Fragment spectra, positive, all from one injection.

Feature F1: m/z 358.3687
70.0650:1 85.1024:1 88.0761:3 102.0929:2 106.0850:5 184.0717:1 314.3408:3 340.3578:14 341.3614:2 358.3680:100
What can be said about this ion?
Ion formula C22H48NO2+; adduct and structure open. RT 7.8 min.
Assigned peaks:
- 314.3408 C20H44NO+ (C2H4O lost)
- 340.3578 C22H46NO+ (H2O lost)
- 358.3680 C22H48NO2+ (precursor)

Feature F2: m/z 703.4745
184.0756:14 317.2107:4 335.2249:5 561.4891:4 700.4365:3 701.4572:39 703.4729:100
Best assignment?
No annotation. RT 8.2 min.

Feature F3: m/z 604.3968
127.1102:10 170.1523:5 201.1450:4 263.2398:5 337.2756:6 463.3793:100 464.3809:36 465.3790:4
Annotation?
Fragments are those of a phosphatidylethanolamine. Mass fits PE 26:2, C31H58NO8P, as [M+H]+. RT 8.5 min.
Assigned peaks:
- 463.3793 C29H51O4+ (C2H8NO4P lost)

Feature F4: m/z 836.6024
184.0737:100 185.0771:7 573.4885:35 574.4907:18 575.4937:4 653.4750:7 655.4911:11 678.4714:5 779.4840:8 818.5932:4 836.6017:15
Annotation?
Unassigned. RT 8.7 min.

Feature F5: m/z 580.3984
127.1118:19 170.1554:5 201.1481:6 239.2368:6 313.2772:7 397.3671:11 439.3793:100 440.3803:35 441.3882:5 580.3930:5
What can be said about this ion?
phosphatidylethanolamine; PE 24:0; C29H58NO8P; [M+H]+. RT 8.8 min.
Assigned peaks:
- 127.1118 C8H15O+
- 201.1481 C11H21O3+
- 239.2368 C16H31O+
- 397.3671 C25H49O3+ (C4H10NO5P lost)
- 439.3793 C27H51O4+ (C2H8NO4P lost)
- 580.3930 C29H59NO8P+ (precursor)

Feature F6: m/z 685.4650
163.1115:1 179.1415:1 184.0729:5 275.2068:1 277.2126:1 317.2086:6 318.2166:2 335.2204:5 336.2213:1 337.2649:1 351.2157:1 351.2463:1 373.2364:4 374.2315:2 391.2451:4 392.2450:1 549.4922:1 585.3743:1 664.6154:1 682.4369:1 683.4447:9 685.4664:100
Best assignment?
Unknown. RT 9.0 min.

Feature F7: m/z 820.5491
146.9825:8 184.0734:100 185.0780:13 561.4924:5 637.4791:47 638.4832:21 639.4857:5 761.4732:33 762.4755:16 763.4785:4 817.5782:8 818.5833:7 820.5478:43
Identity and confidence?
Ion formula C44H80NNaO9P+; adduct and structure open. RT 9.2 min.
Assigned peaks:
- 146.9825 C2H5NaO4P+
- 761.4732 C41H71NaO9P+ (C3H9N lost)
- 820.5478 C44H80NNaO9P+ (precursor)

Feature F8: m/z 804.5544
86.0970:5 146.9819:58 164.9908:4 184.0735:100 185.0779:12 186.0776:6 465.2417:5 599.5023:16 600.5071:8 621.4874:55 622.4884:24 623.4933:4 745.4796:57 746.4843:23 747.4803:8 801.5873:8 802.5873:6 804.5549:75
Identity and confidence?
Ion formula C44H80NNaO8P+; adduct and structure open. RT 9.4 min.
Assigned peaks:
- 86.0970 C5H12N+
- 146.9819 C2H5NaO4P+
- 465.2417 C25H38O6P+
- 745.4796 C41H71NaO8P+ (C3H9N lost)
- 804.5549 C44H80NNaO8P+ (precursor)

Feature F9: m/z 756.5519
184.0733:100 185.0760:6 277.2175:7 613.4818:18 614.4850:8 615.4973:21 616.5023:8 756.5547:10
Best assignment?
Fragments are those of a phosphatidylcholine. Mass fits PC 34:3, C42H78NO8P, as [M+H]+. RT 9.4 min.
Assigned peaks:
- 184.0733 C5H15NO4P+
- 277.2175 C18H29O2+
- 615.4973 C39H67O5+ (C3H12NO3P lost)
- 756.5547 C42H79NO8P+ (precursor)

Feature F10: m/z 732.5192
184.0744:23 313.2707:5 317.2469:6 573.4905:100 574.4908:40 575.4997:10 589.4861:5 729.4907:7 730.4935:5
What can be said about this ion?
Unassigned. RT 9.5 min.

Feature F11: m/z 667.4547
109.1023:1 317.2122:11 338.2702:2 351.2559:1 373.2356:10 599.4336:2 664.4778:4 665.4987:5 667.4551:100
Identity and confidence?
Likely formula C39H64O7 ([M+Na]+, ion C39H64NaO7+). Class: Glycerolipids. RT 9.6 min.
Assigned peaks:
- 317.2122 C20H29O3+
- 599.4336 C37H59O6+ (C2H5NaO lost)
- 667.4551 C39H64NaO7+ (precursor)
Possible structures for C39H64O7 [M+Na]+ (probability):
- DG(9D3/9D3/0:0), CCCc1oc(CCCCCCCCC(=O)OCC(CO)OC(=O)CCCCCCCCc2oc(CCC)c(C)c2C)c(C)c1C: 44%
- CCCCCCc1ccc(CCCCCCCC(=O)OCC(O)COC(=O)CCCCCCCc2ccc(CCCCCC)o2)o1: 7%
- CCCc1oc(CCCCCCCCC(=O)OCC(O)COC(=O)CCCCCCCCc2oc(CCC)c(C)c2C)c(C)c1C (in silico): 5%
- something else: 44%

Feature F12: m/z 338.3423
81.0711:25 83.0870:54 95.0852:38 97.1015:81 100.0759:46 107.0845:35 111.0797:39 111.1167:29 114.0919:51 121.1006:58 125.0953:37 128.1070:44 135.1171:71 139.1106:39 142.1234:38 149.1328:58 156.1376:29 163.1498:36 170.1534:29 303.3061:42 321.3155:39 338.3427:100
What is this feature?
FA 22:1 amide, C22H43NO, [M+H]+ (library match). The chain is known only by its carbons and double bonds. RT 9.7 min.
Assigned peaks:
- 95.0852 C7H11+
- 97.1015 C7H13+
- 100.0759 C5H10NO+
- 111.0797 C7H11O+
- 111.1167 C8H15+
- 114.0919 C6H12NO+
- 121.1006 C9H13+
- 125.0953 C8H13O+
- 128.1070 C7H14NO+
- 135.1171 C10H15+
- 142.1234 C8H16NO+ (C14H28 lost)
- 149.1328 C11H17+ (C11H27NO lost)
- 156.1376 C9H18NO+ (C13H26 lost)
- 170.1534 C10H20NO+ (C12H24 lost)
- 303.3061 C22H39+ (H2O + NH3 lost)
- 321.3155 C22H41O+ (NH3 lost)
- 338.3427 C22H44NO+ (precursor)

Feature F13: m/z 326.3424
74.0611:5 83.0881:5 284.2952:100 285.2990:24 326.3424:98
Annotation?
Likely formula C21H43NO ([M+H]+, ion C21H44NO+). RT 9.8 min.
Assigned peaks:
- 284.2952 C18H38NO+ (C3H6 lost)
- 326.3424 C21H44NO+ (precursor)
Possible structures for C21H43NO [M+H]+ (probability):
- N-propan-2-yloctadecanamide, CCCCCCCCCCCCCCCCCC(=O)NC(C)C: 33%
- 16-methyl-N-propan-2-ylheptadecanamide, CC(C)CCCCCCCCCCCCCCC(=O)NC(C)C: 3%
- something else: 64%

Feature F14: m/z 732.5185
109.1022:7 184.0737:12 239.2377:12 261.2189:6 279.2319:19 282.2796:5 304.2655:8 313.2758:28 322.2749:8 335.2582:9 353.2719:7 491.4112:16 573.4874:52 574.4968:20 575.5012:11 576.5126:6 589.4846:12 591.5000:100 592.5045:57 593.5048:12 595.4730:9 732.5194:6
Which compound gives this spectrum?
Ion formula C39H75NO9P+; adduct and structure open. Class: Glycerophospholipids. RT 10.0 min.
Assigned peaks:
- 184.0737 C5H15NO4P+
- 239.2377 C16H31O+
- 279.2319 C18H31O2+
- 282.2796 C18H36NO+
- 313.2758 C22H35N+•
- 322.2749 C20H36NO2+
- 335.2582 C21H35O3+
- 491.4112 C31H55O4+
- 573.4874 C37H65O4+ (C2H10NO5P lost)
- 574.4968 C33H69NO4P+ (C6H6O5 lost)
- 575.5012 C37H67O4+ (C2H8NO5P lost)
- 576.5126 C33H71NO4P+ (C6H4O5 lost)
- 589.4846 C37H65O5+ (C2H10NO4P lost)
- 591.5000 C37H67O5+ (C2H8NO4P lost)
- 592.5045 C33H71NO5P+ (C6H4O4 lost)
- 732.5194 C39H75NO9P+ (precursor)

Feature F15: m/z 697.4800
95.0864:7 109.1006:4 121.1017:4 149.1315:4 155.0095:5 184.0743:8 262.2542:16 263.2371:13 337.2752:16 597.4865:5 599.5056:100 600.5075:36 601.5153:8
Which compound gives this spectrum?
Likely formula C39H69O8P ([M+H]+, ion C39H70O8P+). RT 10.1 min.
Assigned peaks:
- 95.0864 C7H11+
- 109.1006 C8H13+
- 121.1017 C9H13+
- 155.0095 C3H8O5P+
- 263.2371 C18H31O+
- 337.2752 C21H37O3+
- 597.4865 C39H65O4+ (H5O4P lost)
- 599.5056 C39H67O4+ (H3PO4 lost)

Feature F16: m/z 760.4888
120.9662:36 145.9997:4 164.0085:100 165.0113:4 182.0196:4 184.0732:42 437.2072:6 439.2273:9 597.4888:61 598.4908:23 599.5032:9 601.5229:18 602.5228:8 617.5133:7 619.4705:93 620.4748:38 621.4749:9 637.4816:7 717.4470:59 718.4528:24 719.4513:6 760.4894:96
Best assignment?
Ion formula C41H72NNaO8P+; adduct and structure open. RT 10.1 min.
Assigned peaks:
- 145.9997 C4H5NO3P+
- 164.0085 C2H8NNaO4P+
- 182.0196 C2H10NNaO5P+
- 597.4888 C39H65O4+ (C2H7NNaO4P lost)
- 717.4470 C39H67NaO8P+ (C2H5N lost)
- 760.4894 C41H72NNaO8P+ (precursor)

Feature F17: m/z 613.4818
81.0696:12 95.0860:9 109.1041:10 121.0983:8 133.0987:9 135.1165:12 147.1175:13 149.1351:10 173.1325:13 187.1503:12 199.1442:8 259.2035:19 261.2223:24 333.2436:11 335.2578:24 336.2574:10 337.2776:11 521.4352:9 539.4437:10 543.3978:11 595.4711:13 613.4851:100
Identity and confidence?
Likely formula C39H64O5 ([M+H]+, ion C39H65O5+). RT 10.1 min.
Assigned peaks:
- 81.0696 C6H9+
- 95.0860 C7H11+
- 135.1165 C10H15+
- 147.1175 C11H15+
- 173.1325 C13H17+
- 261.2223 C18H29O+
- 333.2436 C21H33O3+
- 335.2578 C21H35O3+
- 521.4352 C36H57O2+ (C3H8O3 lost)
- 539.4437 C36H59O3+ (C3H6O2 lost)
- 595.4711 C39H63O4+ (H2O lost)
- 613.4851 C39H65O5+ (precursor)

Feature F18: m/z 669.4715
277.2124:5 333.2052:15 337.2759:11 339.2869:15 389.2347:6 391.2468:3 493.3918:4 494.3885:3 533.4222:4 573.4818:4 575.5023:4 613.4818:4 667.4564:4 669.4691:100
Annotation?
Not annotated. RT 10.2 min.

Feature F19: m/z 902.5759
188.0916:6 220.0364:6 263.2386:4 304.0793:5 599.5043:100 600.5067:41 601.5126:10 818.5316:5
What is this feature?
Ion formula C47H85NO13P+; adduct and structure open. RT 10.2 min.
Assigned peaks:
- 188.0916 C8H14NO4+
- 220.0364 C7H11NO5P+
- 304.0793 C8H19NO9P+
- 599.5043 C39H67O4+
- 818.5316 C46H77NO9P+ (CH8O4 lost)

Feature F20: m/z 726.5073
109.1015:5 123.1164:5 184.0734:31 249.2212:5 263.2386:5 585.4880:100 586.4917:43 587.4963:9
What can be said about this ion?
Ion formula C40H73NO8P+; adduct and structure open. RT 10.3 min.
Assigned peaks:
- 109.1015 C8H13+
- 123.1164 C9H15+
- 184.0734 C5H15NO4P+
- 249.2212 C17H29O+
- 585.4880 C38H65O4+ (C2H8NO4P lost)

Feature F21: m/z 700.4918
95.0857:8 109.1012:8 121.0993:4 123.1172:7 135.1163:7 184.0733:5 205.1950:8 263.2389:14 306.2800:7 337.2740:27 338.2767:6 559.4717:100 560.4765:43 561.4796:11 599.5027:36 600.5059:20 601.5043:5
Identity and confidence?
Fragments are those of a phosphatidylethanolamine. Mass fits PE 33:3, C38H70NO8P, as [M+H]+. RT 10.4 min.
Assigned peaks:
- 95.0857 C7H11+
- 109.1012 C8H13+
- 123.1172 C9H15+
- 135.1163 C10H15+
- 205.1950 C15H25+
- 306.2800 C20H36NO+
- 337.2740 C21H37O3+
- 559.4717 C36H63O4+ (C2H8NO4P lost)

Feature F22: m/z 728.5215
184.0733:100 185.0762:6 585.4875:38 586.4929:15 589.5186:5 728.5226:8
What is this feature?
[M+H]+ of PC 32:3, C40H74NO8P (rule-based lipid annotation). RT 10.4 min.
Assigned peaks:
- 184.0733 C5H15NO4P+
- 585.4875 C38H65O4+ (C2H10NO4P lost)
- 589.5186 C38H69O4+ (C2H6NO4P lost)
- 728.5226 C40H75NO8P+ (precursor)

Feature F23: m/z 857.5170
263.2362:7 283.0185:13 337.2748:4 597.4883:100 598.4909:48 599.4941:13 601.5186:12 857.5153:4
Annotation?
Likely formula C45H77O13P ([M+H]+, ion C45H78O13P+). RT 10.5 min.
Assigned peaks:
- 263.2362 C18H31O+
- 337.2748 C21H37O3+
- 601.5186 C39H69O4+
- 857.5153 C45H78O13P+ (precursor)

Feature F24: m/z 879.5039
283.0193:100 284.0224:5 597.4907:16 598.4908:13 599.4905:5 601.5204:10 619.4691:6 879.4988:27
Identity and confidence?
Lipid PI 36:5 (C45H77O13P, [M+Na]+); chains and positions are not fixed. RT 10.6 min.
Assigned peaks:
- 283.0193 C6H13NaO9P+
- 597.4907 C39H65O4+
- 598.4908 C37H67NaO4+•
- 601.5204 C39H69O4+
- 879.4988 C45H77NaO13P+ (precursor)

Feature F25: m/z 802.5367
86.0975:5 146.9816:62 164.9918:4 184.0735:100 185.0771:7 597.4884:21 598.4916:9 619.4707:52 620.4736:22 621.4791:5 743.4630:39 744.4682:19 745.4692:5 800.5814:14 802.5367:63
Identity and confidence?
Ion formula C44H78NNaO8P+; adduct and structure open. RT 10.7 min.
Assigned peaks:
- 146.9816 C2H5NaO4P+
- 164.9918 C2H7NaO5P+
- 743.4630 C41H69NaO8P+ (C3H9N lost)
- 802.5367 C44H78NNaO8P+ (precursor)

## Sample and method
Source given for the study: food metagenome
Instrument: maXis
Method: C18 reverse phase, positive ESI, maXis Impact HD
Material: food
Extract: ethanol-water
Study: GFOP - Food - Plate1-26;28
Tags: Food, Global FoodOmics, GFOP, Beverage
Accession: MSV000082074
